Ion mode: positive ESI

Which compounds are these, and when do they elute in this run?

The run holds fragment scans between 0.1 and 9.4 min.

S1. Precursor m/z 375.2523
81.0700 5.0 C6H9+ / 90.9766 6.5 / 95.0855 4.6 C7H11+ / 109.1012 4.1 C8H13+ / 121.1011 3.2 /
150.0678 6.8 / 151.0755 100.0 C9H11O2+ / 152.0781 5.2 / 163.0759 4.9 C10H11O2+ / 177.0913 3.0 /
189.0910 9.3 C12H13O2+ loss of C11H22O2 / 191.1066 23.4 C12H15O2+ loss of C11H20O2 / 357.2416 3.0 / 375.2495 8.1 C23H35O4+ (precursor)
Ion formula C23H35O4+; adduct and structure open. Eluted at 6.5 min.

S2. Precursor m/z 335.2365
81.0700 9.7 C6H9+ / 85.0650 8.9 C5H9O+ / 95.0855 14.8 C7H11+ / 119.0856 8.6 C9H11+ / 183.1173 9.5 C14H15+ loss of C10H16O /
197.1328 9.2 C15H17+ loss of C9H14O / 209.1326 90.6 C16H17+ loss of C8H14O / 223.1491 10.2 C17H19+ loss of C7H12O / 227.1433 66.3 C16H19O+ loss of C8H12 / 235.1488 11.6 C18H19+ loss of C6H12O /
253.1585 16.2 C18H21O+ loss of C6H10 / 291.2114 10.3 C22H27+ loss of C2H4O / 317.2263 51.9 C24H29+ loss of H2O / 335.2374 100.0 C24H31O+ (precursor)
Tentative composition C24H31O+. Eluted at 4.6 min.

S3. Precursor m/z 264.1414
89.0419 3.5 / 188.1066 7.7 C12H14NO+ loss of C3H8S / 201.1148 4.2 / 202.1227 35.3 C13H16NO+ loss of C2H6S / 216.1386 100.0 C14H18NO+ loss of CH4S /
217.1442 9.7 / 248.1107 7.1 C14H18NOS+ loss of CH4 / 264.1420 18.4 C15H22NOS+ (precursor)
Formula only (level 4): C15H21NOS, [M+H]+. Eluted at 5.6 min.

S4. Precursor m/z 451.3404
81.0701 21.5 C6H9+ / 95.0856 10.3 C7H11+ / 135.1170 10.9 C10H15+ / 140.0681 21.2 / 159.1171 9.8 C12H15+ /
213.1653 8.5 / 227.1432 8.2 C16H19O+ / 227.1788 8.2 C17H23+ / 319.2427 10.1 C24H31+ loss of C3H16O5 / 337.2514 21.3 C24H33O+ loss of C3H14O4 /
369.2787 100.0 C25H37O2+ loss of C2H10O3 / 387.2896 27.2 C25H39O3+ loss of C2H8O2 / 415.3225 11.6 C27H43O3+ loss of 2 H2O / 436.1797 13.2
Ion C27H47O5+, likely [M+H]+ of C27H46O5; structure open. Class: Steroids and steroid derivatives. Eluted at 5.7 min.
Possible structures for C27H46O5 [M+H]+ (probability): 18% CCOC1CCC2(C)C(C1)CC(O)C1C2CC(O)C2(C)C(C(C)CCC(=O)OC)CCC12; 8% COC(=O)CCC(C)C1CCC2C3C(OC)CC4CC(O)CCC4(C)C3CC(OC)C12C; 74% something else

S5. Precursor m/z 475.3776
81.0701 33.0 C6H9+ / 95.0855 100.0 C7H11+ / 107.0854 48.3 C8H11+ / 109.1012 40.0 C8H13+ / 121.1014 43.4 C9H13+ /
133.1012 40.6 C10H13+ / 135.1169 63.8 C10H15+ / 147.1167 27.2 C11H15+ / 149.1328 32.5 C11H17+ / 151.0757 29.0 /
163.1482 27.4 C12H19+ / 175.1486 38.8 C13H19+ / 189.1641 29.8 C14H21+ / 193.1588 27.6
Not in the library, but it fragments like Soyaspongenol C (CC1(C)C=CC2(C)CCC3(C)C(=CCC4C5(C)CCC(O)C(C)(CO)C5CCC43C)C2C1) offset by +34.0055 = +H2O2. Likely C30H50O4, observed as [M+H]+. Probably two hydroxyls across a double bond; the site is not known. The link is tentative. Eluted at 6.1 min.

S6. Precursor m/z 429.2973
70.0655 2.9 / 81.0702 1.3 / 95.0856 1.3 / 120.0890 0.9 / 147.1171 0.8 /
149.0962 39.3 C10H13O+ / 150.0996 1.5 / 155.8931 0.9 / 412.9240 0.9 / 429.2977 100.0 C25H42NaO4+ (precursor)
Ion formula C25H42NaO4+; adduct and structure open. This ion alone may not settle the call. Eluted at 6.7 min.

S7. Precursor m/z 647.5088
67.0546 14.6 C5H7+ / 81.0700 25.7 C6H9+ / 95.0855 32.3 C7H11+ / 109.1012 21.2 C8H13+ / 121.1010 9.1 C9H13+ /
123.1168 16.2 C9H15+ / 135.1167 10.7 C10H15+ / 147.1169 7.4 C11H15+ / 161.1324 8.9 C12H17+ / 243.2109 11.1 C18H27+ /
261.2212 26.7 C18H29O+ / 279.2314 100.0 C18H31O2+ / 280.2340 9.4 / 297.2417 51.7 C18H33O3+
Ion formula C36H71O9+; adduct and structure open. This ion alone may not settle the call. Eluted at 5.7 min.

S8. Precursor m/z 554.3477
90.9766 6.8 / 104.1001 5.2 / 126.0221 72.9 C2H8NO3S+ / 151.0755 100.0 C9H11O2+ / 189.1276 10.5 C13H17O+ /
191.1071 27.4 C12H15O2+ / 205.1234 9.0 C13H17O2+ / 244.1205 5.1 / 324.1585 6.8 / 351.6744 6.8 /
429.3346 5.9 C28H45O3+ loss of C2H7NO3S
Ion C30H52NO6S+, likely [M+H]+ of C30H51NO6S; structure open. Eluted at 6.7 min.
Possible structures for C30H51NO6S [M+H]+ (probability): 21% Cc1c(O)cc2c(c1C)OC(C)(CCCC(C)CCCC(C)CCCC(C)C(=O)NCCS(=O)(=O)O)CC2 (in silico); 79% something else

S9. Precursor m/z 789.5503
86.0967 4.5 / 159.1171 3.8 / 171.1169 3.3 / 213.1639 3.1 / 253.1953 4.0 /
281.2245 3.1 / 323.2389 7.7 / 327.2325 20.6 C22H31O2+ / 341.2482 100.0 C23H33O2+ / 342.2516 11.1 /
345.2430 9.1 C22H33O3+ / 359.2584 43.9 C23H35O3+ / 380.3018 3.0 / 383.2777 10.4 C22H39O5+
Ion formula C46H77O10+; adduct and structure open. Eluted at 4.6 min.
Possible structures for C23H38O5 [2M+H]+ (probability): 30% Norcholic acid, CC(CC(=O)O)C1CCC2C3C(O)CC4CC(O)CCC4(C)C3CC(O)C12C; 16% Noravicholic acid, CC(CC(=O)O)C1C(O)CC2C3C(O)CC4CC(O)CCC4(C)C3CCC21C; 54% something else

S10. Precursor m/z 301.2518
81.0699 17.5 C6H9+ / 83.0857 14.5 C6H11+ / 95.0857 13.9 C7H11+ / 107.0855 15.1 C8H11+ loss of C13H22O / 109.1013 14.2 C8H13+ loss of C13H20O /
135.1170 16.0 C10H15+ loss of C11H18O / 147.1166 21.0 C11H15+ loss of C10H18O / 149.1326 15.4 C11H17+ loss of C10H16O / 161.1329 16.7 C12H17+ loss of C9H16O / 173.1324 17.0 C13H17+ loss of C8H16O /
201.1638 14.9 C15H21+ loss of C6H12O / 283.2414 100.0 C21H31+ loss of H2O / 284.2452 12.4 / 301.2518 55.2 C21H33O+ (precursor)
Ion formula C21H33O+; adduct and structure open. Class: Steroids and steroid derivatives. Eluted at 6.5 min.

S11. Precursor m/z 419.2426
81.0700 10.6 C6H9+ / 90.9765 13.5 / 95.0855 4.1 C7H11+ / 107.0856 4.3 C8H11+ / 109.1011 4.3 C8H13+ /
123.1171 8.3 C9H15+ / 181.0860 7.5 C10H13O3+ / 195.1020 4.0 / 197.0810 100.0 C10H13O4+ / 219.1020 3.7 /
231.1025 8.1 C14H15O3+ loss of C10H20O3 / 235.0967 4.3 C13H15O4+ loss of C11H20O2 / 237.1133 7.4 C13H17O4+ loss of C11H18O2 / 401.2305 4.6
Ion formula C24H35O6+; adduct and structure open. Class: Prenol lipids. Eluted at 6.6 min.

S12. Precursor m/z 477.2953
81.0701 22.3 C6H9+ / 84.0810 100.0 C5H10N+ / 86.0965 10.9 C5H12N+ / 95.0854 20.1 C7H11+ / 114.0914 20.2 C6H12NO+ /
119.0853 8.9 C9H11+ / 128.0707 39.0 C6H10NO2+ / 130.0864 41.4 C6H12NO2+ / 169.1700 23.6 C10H21N2+ / 241.1541 56.1 C12H21N2O3+ /
313.1795 22.4 C20H25O3+ loss of C6H16N2O3 / 396.2524 9.3 C25H34NO3+ loss of CH7NO3 / 459.2849 61.1 C26H39N2O5+ loss of H2O / 477.2979 27.0 C26H41N2O6+ (precursor)
Ion formula C26H41N2O6+; adduct and structure open. Eluted at 4.4 min.

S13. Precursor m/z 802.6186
175.1482 3.4 / 195.1379 3.7 / 215.1798 5.7 C16H23+ / 221.1538 3.5 / 243.2109 3.1 /
321.2573 3.8 / 339.2683 11.4 C24H35O+ / 355.2640 3.1 / 356.2665 3.4 / 357.2791 100.0 C24H37O2+ /
358.2823 12.0 / 375.2892 6.5 C24H39O3+ / 410.3262 4.4 C24H44NO4+ / 413.2669 3.3
Ion formula C48H84NO8+; adduct and structure open. This ion alone may not settle the call. Eluted at 5.7 min.

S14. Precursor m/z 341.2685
69.0704 16.6 C5H9+ / 81.0700 47.8 C6H9+ / 93.0699 34.6 C7H9+ / 95.0490 28.2 C6H7O+ / 95.0856 48.0 C7H11+ /
107.0855 43.3 C8H11+ / 109.0648 100.0 C7H9O+ / 109.1015 15.7 C8H13+ / 111.0804 15.5 C7H11O+ / 119.0856 14.4 C9H11+ /
121.1010 34.2 C9H13+ / 123.1171 15.3 C9H15+ / 322.2367 50.4 / 323.2395 39.1
Ion formula C20H37O4+; adduct and structure open. Eluted at 4.9 min.

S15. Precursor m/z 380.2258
69.0704 9.6 C5H9+ / 75.0266 68.0 C3H7S+ / 92.0529 22.4 C3H10NS+ / 111.1169 10.6 C8H15+ / 139.1119 11.6 C9H15O+ /
151.0755 100.0 C9H11O2+ / 177.0914 7.8 C11H13O2+ / 182.1544 7.5 C11H20NO+ loss of C10H14O2S / 191.1068 42.7 C12H15O2+ loss of C9H19NOS / 230.1576 70.8 C12H24NOS+ loss of C9H10O2 /
242.1575 11.3 C13H24NOS+ loss of C8H10O2 / 271.1700 13.2 C18H23O2+ loss of C3H11NOS / 289.1804 8.2 C18H25O3+ loss of C3H9NS / 380.2268 14.4 C21H34NO3S+ (precursor)
Ion C21H34NO3S+, likely [M+H]+ of C21H33NO3S; structure open. Class: Benzopyrans. Eluted at 5.4 min.
Possible structures for C21H33NO3S [M+H]+ (probability): 21% CSCCNC(=O)C(C)CCCC1(C)CCc2cc(O)c(C)c(C)c2O1 (in silico); 79% something else

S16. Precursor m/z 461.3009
69.0703 21.9 C5H9+ / 84.0809 98.2 C5H10N+ / 95.0857 9.7 C7H11+ / 128.0707 11.3 C6H10NO2+ / 130.0864 42.0 C6H12NO2+ /
133.0647 14.4 C9H9O+ / 208.0969 18.3 C11H14NO3+ / 274.1435 83.2 C16H20NO3+ loss of C10H21NO2 / 337.1759 100.0 C17H25N2O5+ loss of C9H16 / 375.2279 26.8 C21H31N2O4+ loss of C5H10O /
393.2386 73.2 C21H33N2O5+ loss of C5H8 / 405.2385 18.1 C22H33N2O5+ loss of C4H8 / 443.2897 12.5 C26H39N2O4+ loss of H2O / 461.2997 29.0 C26H41N2O5+ (precursor)
Ion C26H41N2O5+, likely [M+H]+ of C26H40N2O5; structure open. Eluted at 4.7 min.

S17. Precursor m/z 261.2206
81.0703 14.7 C6H9+ loss of C12H20O / 90.9767 29.2 / 93.0701 27.5 C7H9+ loss of C11H20O / 95.0856 23.6 C7H11+ loss of C11H18O / 109.1013 14.3 C8H13+ loss of C10H16O /
121.1015 43.2 C9H13+ loss of C9H16O / 131.0855 14.0 C10H11+ loss of C8H18O / 133.1015 26.3 C10H13+ loss of C8H16O / 135.1172 33.4 C10H15+ loss of C8H14O / 147.1167 25.0 C11H15+ loss of C7H14O /
159.1171 14.1 C12H15+ loss of C6H14O / 161.1327 27.7 C12H17+ loss of C6H12O / 243.2113 36.5 C18H27+ loss of H2O / 261.2212 100.0 C18H29O+ (precursor)
Ion formula C18H29O+; adduct and structure open. Eluted at 5.3 min.

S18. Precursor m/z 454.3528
81.0701 32.2 C6H9+ / 93.0701 31.6 C7H9+ / 95.0854 46.7 C7H11+ / 107.0856 32.9 C8H11+ / 109.1014 32.4 C8H13+ /
121.1013 50.6 C9H13+ / 135.1172 35.7 C10H15+ / 149.1328 42.1 C11H17+ / 159.1172 36.4 C12H15+ / 177.1638 100.0 C13H21+ /
185.1328 26.8 C14H17+ / 369.2791 59.8 C25H37O2+ loss of CH11NO3 / 387.2895 26.1 C25H39O3+ loss of CH9NO2 / 413.2671 49.8
Ion C26H48NO5+, likely [M+NH4]+ of C26H44O5; structure open. Eluted at 5.7 min.

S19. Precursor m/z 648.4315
57.0704 6.7 C4H9+ / 71.0858 15.3 C5H11+ / 85.1014 11.5 C6H13+ / 87.0442 57.0 C4H7O2+ / 89.0598 7.8 C4H9O2+ /
90.9765 8.5 / 103.0389 100.0 C4H7O3+ / 131.0703 7.5 C6H11O3+ / 133.0865 9.2 C6H13O3+ / 147.0651 7.8 C6H11O4+ /
147.0811 7.3 C10H11O+ / 165.0912 7.4 C10H13O2+ / 237.7478 7.1 / 291.2317 25.4 C19H31O2+
Ion C33H62NO11+, likely [M+NH4]+ of C33H58O11; structure open. Eluted at 6.9 min.
Possible structures for C33H58O11 [M+NH4]+ (probability): 11% CCCCCCCCCc1ccc(OCCOCCOCCOCCOCCOCCOCCOCCOCC(=O)O)cc1 (in silico); 5% CCC(C)CCC(CC)c1ccc(OCCOCCOCCOCCOCCOCCOCCOCCOCC(=O)O)cc1; 84% something else

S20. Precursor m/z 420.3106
81.0701 8.2 C6H9+ / 85.0285 7.1 C4H5O2+ / 107.0855 7.6 C8H11+ / 128.0704 3.8 / 133.1012 6.1 C10H13+ /
159.1170 3.6 / 199.1480 3.6 / 213.1638 7.0 C16H21+ / 319.2422 8.7 C24H31+ loss of CH11NO4 / 337.2524 38.9 C24H33O+ loss of CH9NO3 /
355.2636 100.0 C24H35O2+ loss of CH7NO2 / 356.2641 11.4 / 373.2737 37.7 C24H37O3+ loss of CH5NO / 420.3129 12.8 C25H42NO4+ (precursor)
Ion formula C25H42NO4+; adduct and structure open. Eluted at 5.8 min.

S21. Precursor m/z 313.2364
67.0546 23.9 C5H7+ / 71.0859 31.8 C5H11+ / 81.0701 28.0 C6H9+ / 93.0699 25.9 C7H9+ / 95.0855 24.9 C7H11+ /
99.0806 39.6 C6H11O+ / 107.0856 22.1 C8H11+ / 109.1011 24.6 C8H13+ / 121.1015 23.8 C9H13+ loss of C9H20O4 / 141.1276 82.3 C9H17O+ loss of C9H16O3 /
151.1121 19.5 C10H15O+ loss of C8H18O3 / 169.1227 22.3 / 277.2165 71.1 C18H29O2+ loss of 2 H2O / 295.2266 100.0 C18H31O3+ loss of H2O
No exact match. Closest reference: 8-hydroxy-8-(3-octyloxiran-2-yl)octanoic acid, CCCCCCCCC1OC1C(O)CCCCCCC(=O)O ([M+H-H2O]+ 297.2424), shifted by +15.9949 (+O). Ion formula C18H33O4+. The scaffold is a hypothesis. Eluted at 4.8 min.

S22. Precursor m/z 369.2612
67.0546 0.6 / 74.0716 1.0 / 81.0702 0.8 C6H9+ / 93.0702 0.6 / 95.0854 1.0 C7H11+ /
105.0700 17.9 C8H9+ / 106.0731 0.7 / 109.1012 1.1 C8H13+ / 121.1015 0.6 / 131.0847 0.6 /
142.1586 0.7 / 369.2616 100.0 C19H38NaO5+ (precursor)
Ion C19H38NaO5+, likely [M+Na]+ of C19H38O5; structure open. This ion alone may not settle the call. Eluted at 5.0 min.

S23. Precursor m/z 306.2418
69.0702 5.0 C5H9+ / 80.0498 20.4 C5H6N+ / 81.0701 13.4 C6H9+ / 93.0700 9.9 C7H9+ / 95.0490 3.5 C6H7O+ /
95.0857 10.0 C7H11+ / 107.0855 4.1 C8H11+ loss of C11H21NO2 / 109.0648 4.7 C7H9O+ loss of C12H23NO / 109.1013 9.1 C8H13+ loss of C11H19NO2 / 121.1013 5.1 C9H13+ loss of C10H19NO2 /
123.1170 4.6 C9H15+ loss of C10H17NO2 / 147.0442 8.3 C9H7O2+ loss of C10H25N / 180.1023 42.6 C10H14NO2+ loss of C9H18 / 306.2425 100.0 C19H32NO2+ (precursor)
Ion formula C19H32NO2+; adduct and structure open. Eluted at 4.4 min.

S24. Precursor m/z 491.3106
84.0810 100.0 C5H10N+ / 86.0967 11.8 C5H12N+ / 128.0707 23.6 C6H10NO2+ / 128.1072 13.4 C7H14NO+ / 130.0864 40.3 C6H12NO2+ /
166.1593 23.2 C11H20N+ / 183.1856 21.9 C11H23N2+ / 201.1277 10.8 C14H17O+ / 255.1704 33.6 C13H23N2O3+ / 327.1958 20.8 C21H27O3+ loss of C6H16N2O3 /
455.2914 12.5 C27H39N2O4+ loss of 2 H2O / 473.3013 79.1 C27H41N2O5+ loss of H2O / 474.3048 11.7 / 491.3098 17.8 C27H43N2O6+ (precursor)
Tentative composition C27H43N2O6+. Eluted at 4.6 min.

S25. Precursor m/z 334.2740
58.0656 11.8 C3H8N+ / 81.0702 7.3 C6H9+ / 91.0543 49.3 C7H7+ / 93.0701 4.5 C7H9+ / 95.0858 9.4 C7H11+ /
105.0701 4.1 C8H9+ / 107.0855 4.6 C8H11+ / 109.1013 5.9 C8H13+ / 119.0858 6.5 C9H11+ / 121.1013 2.7 C9H13+ /
137.0596 7.1 C8H9O2+ loss of C13H27N / 242.2117 22.4 C14H28NO2+ loss of C7H8 / 279.2321 8.5 C18H31O2+ loss of C3H5N / 334.2740 100.0 C21H36NO2+ (precursor)
Ion C21H36NO2+, likely [M]+ of C21H36NO2; structure open. Eluted at 4.4 min.
Possible structures for C21H36NO2 [M]+ (probability): 22% C[N+](C)(CCCCCCCCCCCC(=O)O)Cc1ccccc1 (in silico); 78% something else

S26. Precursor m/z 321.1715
81.0701 19.5 C6H9+ / 93.0700 11.6 C7H9+ / 109.1012 28.3 C8H13+ / 165.0547 93.2 C9H9O3+ loss of C9H16O2 / 165.0911 11.7 C10H13O2+ loss of C8H12O3 /
167.0704 100.0 C9H11O3+ loss of C9H14O2 / 177.0544 9.8 C10H9O3+ loss of C8H16O2 / 191.0702 23.6 C11H11O3+ loss of C7H14O2 / 205.0861 72.9 C12H13O3+ loss of C6H12O2 / 257.1544 10.9 C17H21O2+ loss of CH2O2 + H2O /
275.1643 47.2 C17H23O3+ loss of CH2O2 / 285.1486 49.2 C18H21O3+ loss of 2 H2O / 303.1585 66.0 C18H23O4+ loss of H2O / 321.1693 25.6 C18H25O5+ (precursor)
Ion formula C18H25O5+; adduct and structure open. Eluted at 4.8 min.

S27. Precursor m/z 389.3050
81.0700 26.7 C6H9+ / 93.0700 14.4 C7H9+ / 95.0855 33.2 C7H11+ / 107.0858 21.1 C8H11+ / 109.1012 24.1 C8H13+ /
115.0754 13.6 C6H11O2+ / 135.1171 28.8 C10H15+ / 147.1172 21.3 C11H15+ / 149.1329 16.6 C11H17+ / 161.1326 21.7 C12H17+ /
175.1476 16.2 C13H19+ / 184.8889 16.3 / 371.2951 100.0 C25H39O2+ loss of H2O / 372.3003 17.8
Ion formula C25H41O3+; adduct and structure open. Eluted at 6.7 min.

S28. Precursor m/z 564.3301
64.0104 5.9 / 93.8904 7.1 / 146.0603 84.5 C9H8NO+ / 174.0547 74.2 C10H8NO2+ / 192.0659 100.0 C10H10NO3+ /
235.0547 6.5 / 355.2646 68.6 C24H35O2+ / 356.2668 8.5
Ion C34H46NO6+, likely [M+H]+ of C34H45NO6; structure open. Class: Steroids and steroid derivatives. Eluted at 5.9 min.
Possible structures for C34H45NO6 [M+H]+ (probability): 14% CC(CCC(=O)O)C1CCC2C3C(=O)CC4CC(OC(=O)CC5C(=O)Nc6ccccc65)CCC4(C)C3CCC12C (in silico); 5% CC(CCC(=O)O)C1CCC2C3CCC4CC(OC(=O)CC5C(=O)Nc6ccccc65)CCC4(C)C3CC(=O)C12C (in silico); 81% something else

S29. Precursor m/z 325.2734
57.0704 22.7 C4H9+ / 69.0702 49.4 C5H9+ / 81.0699 78.7 C6H9+ / 83.0856 68.8 C6H11+ / 95.0855 100.0 C7H11+ /
97.1013 33.2 C7H13+ / 107.0855 28.1 C8H11+ / 109.1013 91.0 C8H13+ / 111.0805 23.1 C7H11O+ / 121.1012 64.8 C9H13+ /
123.1171 57.0 C9H15+ / 135.1169 43.4 C10H15+ loss of C10H22O3 / 137.1328 28.2 C10H17+ loss of C10H20O3 / 307.2642 23.8 C20H35O2+ loss of H2O
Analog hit: FA 16:1 | [M+H]+ | delta +70.0419 | +C4H6O. So [M+H]+ of C20H36O3. The formula is firmer than the structure. Eluted at 5.3 min.

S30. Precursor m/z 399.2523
57.0704 10.9 C4H9+ / 71.0858 12.6 C5H11+ / 85.0286 35.6 C4H5O2+ / 85.1009 8.7 C6H13+ / 101.0596 10.1 C5H9O2+ /
109.1014 5.9 C8H13+ / 129.0547 7.2 C6H9O3+ / 147.0659 6.5 C6H11O4+ / 212.1460 6.6 / 399.2511 100.0 C25H35O4+ (precursor)
Tentative composition C25H35O4+. Eluted at 6.5 min.

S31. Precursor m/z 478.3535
62.0606 8.2 / 95.0856 10.0 C7H11+ / 107.0858 9.5 C8H11+ / 109.1015 16.6 C8H13+ / 119.0856 43.5 C9H11+ /
120.0891 7.6 / 133.1016 19.7 C10H13+ / 151.0756 61.3 C9H11O2+ / 165.0915 15.7 C10H13O2+ / 191.1070 100.0 C12H15O2+ /
205.1228 9.5 C13H17O2+ / 251.1802 32.9 C19H23+ / 407.2951 19.3 C28H39O2+ loss of H9NO3 / 437.1942 39.9
Ion C28H48NO5+, likely [M+NH4]+ of C28H44O5; structure open. Class: Prenol lipids. Eluted at 5.5 min.
